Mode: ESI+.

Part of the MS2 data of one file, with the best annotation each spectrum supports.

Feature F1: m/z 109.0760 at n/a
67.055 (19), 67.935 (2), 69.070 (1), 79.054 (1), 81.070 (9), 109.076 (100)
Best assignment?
Likely formula C6H8N2 ([M+H]+, ion C6H9N2+). Likely class: Diazines.
Chance of each structure for C6H8N2 [M+H]+: 2,6-dimethylpyrazine, Cc1cncc(C)n1, p=0.30 | 2,5-dimethylpyrazine, Cc1cnc(C)cn1, p=0.08 | not listed, p=0.62
Peak assignments: m/z 109.076 C6H9N2+ (precursor) | m/z 69.070 C5H9+ | m/z 67.055 C5H7+

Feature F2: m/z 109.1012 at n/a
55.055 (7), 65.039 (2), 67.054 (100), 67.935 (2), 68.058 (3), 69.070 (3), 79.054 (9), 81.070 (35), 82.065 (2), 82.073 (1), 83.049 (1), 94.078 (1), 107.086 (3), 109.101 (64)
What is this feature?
Composition C8H13+; not identified further.
Peak assignments: m/z 109.101 C8H13+ (precursor) | m/z 81.070 C6H9+ | m/z 79.054 C6H7+ | m/z 67.054 C5H7+ | m/z 55.055 C4H7+

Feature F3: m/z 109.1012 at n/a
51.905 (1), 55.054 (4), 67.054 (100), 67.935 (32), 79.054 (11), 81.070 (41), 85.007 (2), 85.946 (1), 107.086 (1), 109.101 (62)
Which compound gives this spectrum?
Composition C8H13+; not identified further.
Peak assignments: m/z 109.101 C8H13+ (precursor) | m/z 81.070 C6H9+ | m/z 79.054 C6H7+ | m/z 67.054 C5H7+

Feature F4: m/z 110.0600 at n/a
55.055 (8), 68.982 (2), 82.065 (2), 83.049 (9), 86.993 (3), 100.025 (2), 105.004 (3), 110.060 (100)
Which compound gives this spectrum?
Composition C6H8NO+; not identified further.
Peak assignments: m/z 110.060 C6H8NO+ (precursor) | m/z 83.049 C5H7O+ | m/z 82.065 C5H8N+ | m/z 55.055 C4H7+

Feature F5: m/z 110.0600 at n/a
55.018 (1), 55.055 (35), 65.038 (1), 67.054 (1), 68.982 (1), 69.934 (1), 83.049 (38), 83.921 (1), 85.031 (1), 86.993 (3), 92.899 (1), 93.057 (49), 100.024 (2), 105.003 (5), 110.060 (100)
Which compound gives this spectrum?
Composition C6H8NO+; not identified further.
Chance of each structure for C6H7NO [M+H]+: 3-oxocyclopentanecarbonitrile, N#CC1CCC(=O)C1, p=0.23 | not listed, p=0.77
Peak assignments: m/z 110.060 C6H8NO+ (precursor) | m/z 93.057 C6H7N+• | m/z 83.049 C5H7O+ | m/z 55.055 C4H7+

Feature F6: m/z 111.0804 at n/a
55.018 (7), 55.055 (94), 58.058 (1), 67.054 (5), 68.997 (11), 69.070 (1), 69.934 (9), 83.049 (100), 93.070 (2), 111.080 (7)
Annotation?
Composition C7H11O+; not identified further.
Peak assignments: m/z 111.080 C7H11O+ (precursor) | m/z 83.049 C5H7O+ | m/z 67.054 C5H7+ | m/z 55.055 C4H7+ | m/z 55.018 C3H3O+

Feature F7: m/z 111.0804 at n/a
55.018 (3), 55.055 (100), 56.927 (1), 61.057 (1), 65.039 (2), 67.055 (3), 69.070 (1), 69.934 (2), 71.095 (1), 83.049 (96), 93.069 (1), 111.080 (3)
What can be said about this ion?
Composition C7H11O+; not identified further.
Peak assignments: m/z 111.080 C7H11O+ (precursor) | m/z 83.049 C5H7O+ | m/z 55.055 C4H7+

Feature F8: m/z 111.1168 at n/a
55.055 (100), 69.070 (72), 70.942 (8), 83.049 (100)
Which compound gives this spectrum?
Composition C8H15+; not identified further.
Peak assignments: m/z 69.070 C5H9+ | m/z 55.055 C4H7+

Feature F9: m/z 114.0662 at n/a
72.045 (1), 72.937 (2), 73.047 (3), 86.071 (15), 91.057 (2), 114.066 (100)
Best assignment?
Likely formula C4H7N3O ([M+H]+, ion C4H8N3O+).
Chance of each structure for C4H7N3O [M+H]+: Creatinine, Cn1cc(O)nc1N, p=0.29 | not listed, p=0.71
Peak assignments: m/z 114.066 C4H8N3O+ (precursor) | m/z 86.071 C3H8N3+ | m/z 72.045 C3H6NO+

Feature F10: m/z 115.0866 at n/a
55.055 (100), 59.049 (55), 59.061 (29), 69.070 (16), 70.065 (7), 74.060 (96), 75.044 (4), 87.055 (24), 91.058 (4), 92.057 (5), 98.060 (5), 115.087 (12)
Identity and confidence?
Composition C5H11N2O+; not identified further.
Peak assignments: m/z 115.087 C5H11N2O+ (precursor) | m/z 98.060 C5H8NO+ | m/z 87.055 C3H7N2O+ | m/z 74.060 C3H8NO+ | m/z 70.065 C4H8N+ | m/z 59.061 C2H7N2+ | m/z 59.049 C3H7O+ | m/z 55.055 C4H7+

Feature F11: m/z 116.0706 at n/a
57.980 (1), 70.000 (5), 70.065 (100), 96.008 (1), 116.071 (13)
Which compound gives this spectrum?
Likely formula C5H9NO2 ([M+H]+, ion C5H10NO2+).
Chance of each structure for C5H9NO2 [M+H]+: Proline, O=C(O)C1CCCN1, p=0.34 | Allylglycine, C=CCC(N)C(=O)O, p=0.05 | not listed, p=0.61
Peak assignments: m/z 116.071 C5H10NO2+ (precursor) | m/z 70.065 C4H8N+

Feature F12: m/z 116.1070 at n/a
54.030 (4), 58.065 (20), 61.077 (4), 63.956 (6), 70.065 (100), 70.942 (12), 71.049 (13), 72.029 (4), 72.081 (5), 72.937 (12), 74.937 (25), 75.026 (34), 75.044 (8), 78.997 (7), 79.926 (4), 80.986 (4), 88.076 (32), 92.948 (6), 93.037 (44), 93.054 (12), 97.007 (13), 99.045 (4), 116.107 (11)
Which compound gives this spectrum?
Composition C6H14NO+; not identified further.
Peak assignments: m/z 116.107 C6H14NO+ (precursor) | m/z 88.076 C4H10NO+ | m/z 72.081 C4H10N+ | m/z 71.049 C4H7O+ | m/z 70.065 C4H8N+ | m/z 58.065 C3H8N+

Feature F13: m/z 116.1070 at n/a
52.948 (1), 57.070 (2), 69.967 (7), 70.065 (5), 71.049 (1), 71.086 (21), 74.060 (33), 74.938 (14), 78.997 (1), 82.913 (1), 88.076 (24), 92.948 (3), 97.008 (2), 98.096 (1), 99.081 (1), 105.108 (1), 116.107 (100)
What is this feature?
Composition C6H14NO+; not identified further. Likely class: Fatty Acyls.
Peak assignments: m/z 116.107 C6H14NO+ (precursor) | m/z 88.076 C4H10NO+ | m/z 74.060 C3H8NO+ | m/z 71.086 C5H11+ | m/z 71.049 C4H7O+ | m/z 70.065 C4H8N+ | m/z 57.070 C4H9+

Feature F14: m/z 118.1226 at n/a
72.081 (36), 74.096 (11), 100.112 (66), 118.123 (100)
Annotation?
C6H15NO, seen as [M+H]+; assigned to N,N-Diethylethanolamine, CCN(CC)CCO.
Chance of each structure for C6H15NO [M+H]+: N,N-Diethylethanolamine, CCN(CC)CCO, p=0.96 | not listed, p=0.04
Peak assignments: m/z 118.123 C6H16NO+ (precursor) | m/z 100.112 C6H14N+ | m/z 74.096 C4H12N+ | m/z 72.081 C4H10N+

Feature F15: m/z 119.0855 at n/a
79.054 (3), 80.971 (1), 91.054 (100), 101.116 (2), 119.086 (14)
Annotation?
Composition C9H11+; not identified further.
Peak assignments: m/z 119.086 C9H11+ (precursor) | m/z 91.054 C7H7+

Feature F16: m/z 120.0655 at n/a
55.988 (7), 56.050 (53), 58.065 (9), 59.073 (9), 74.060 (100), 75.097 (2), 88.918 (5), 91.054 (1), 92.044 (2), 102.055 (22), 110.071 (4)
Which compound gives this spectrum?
Likely formula C4H9NO3 ([M+H]+, ion C4H10NO3+).
Chance of each structure for C4H9NO3 [M+H]+: threonine, CC(O)C(N)C(=O)O, p=0.16 | not listed, p=0.84
Peak assignments: m/z 102.055 C4H8NO2+ | m/z 74.060 C3H8NO+ | m/z 58.065 C3H8N+ | m/z 56.050 C3H6N+

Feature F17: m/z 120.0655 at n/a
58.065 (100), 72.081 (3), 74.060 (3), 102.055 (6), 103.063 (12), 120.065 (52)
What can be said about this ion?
Composition C4H10NO3+; not identified further.
Chance of each structure for C4H9NO3 [M+H]+: 2-hydroxy-N,N-dimethyl-2-oxoethanamine oxide, C[N+](C)([O-])CC(=O)O (in silico), p=0.07 | 2-[hydroxy(methyl)amino]propanoic acid, CC(C(=O)O)N(C)O (in silico), p=0.04 | not listed, p=0.89
Peak assignments: m/z 120.065 C4H10NO3+ (precursor) | m/z 102.055 C4H8NO2+ | m/z 58.065 C3H8N+

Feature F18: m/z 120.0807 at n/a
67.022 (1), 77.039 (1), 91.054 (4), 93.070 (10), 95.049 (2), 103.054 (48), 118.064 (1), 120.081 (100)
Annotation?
Composition C8H10N+; not identified further.
Peak assignments: m/z 120.081 C8H10N+ (precursor) | m/z 103.054 C8H7+ | m/z 93.070 C7H9+ | m/z 91.054 C7H7+
